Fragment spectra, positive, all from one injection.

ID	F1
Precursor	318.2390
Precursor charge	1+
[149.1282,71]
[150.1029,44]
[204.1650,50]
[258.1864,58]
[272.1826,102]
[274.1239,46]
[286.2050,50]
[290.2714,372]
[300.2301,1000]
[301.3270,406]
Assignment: Composition C18H33NNaO2+; not identified further. This ion alone may not settle the call. Retention 12.2 min.
Peak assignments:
  300.2301 = C18H31NNaO+ (H2O lost)

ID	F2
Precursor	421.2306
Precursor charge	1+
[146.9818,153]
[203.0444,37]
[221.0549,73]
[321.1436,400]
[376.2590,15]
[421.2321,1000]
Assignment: C18H39NaO7P+; most likely C18H39O7P as [M+Na]+. No structure assigned. Retention 14.1 min.
Peak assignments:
  146.9818 = C2H5NaO4P+
  203.0444 = C6H13NaO4P+
  221.0549 = C6H15NaO5P+
  321.1436 = C12H27NaO6P+
  421.2321 = C18H39NaO7P+ (precursor)
Chance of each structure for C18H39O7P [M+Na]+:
  Tri(butoxyethyl)phosphate, CCCCOCCOP(=O)(OCCOCCCC)OCCOCCCC: 0.17
  none of these: 0.83

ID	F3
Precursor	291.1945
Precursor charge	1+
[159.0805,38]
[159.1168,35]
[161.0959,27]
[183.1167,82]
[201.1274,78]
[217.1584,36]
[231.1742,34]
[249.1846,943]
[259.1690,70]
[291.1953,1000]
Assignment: Composition C18H27O3+; not identified further. Retention 11.7 min.
Peak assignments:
  159.0805 = C11H11O+
  201.1274 = C14H17O+ (C4H10O2 lost)
  249.1846 = C16H25O2+ (C2H2O lost)
  259.1690 = C17H23O2+ (CH4O lost)
  291.1953 = C18H27O3+ (precursor)

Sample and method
Organism or sample type: Homo sapiens
Instrument: LTQ Orbitrap Velos
Study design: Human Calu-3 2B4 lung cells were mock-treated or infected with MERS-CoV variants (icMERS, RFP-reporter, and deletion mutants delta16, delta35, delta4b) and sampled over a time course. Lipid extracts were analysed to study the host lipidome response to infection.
Time: 7 hours
Material: Calu-3 2B4 cells
Treatment: icMERS-CoV infection
Method: lipidomics, positive mode
Study: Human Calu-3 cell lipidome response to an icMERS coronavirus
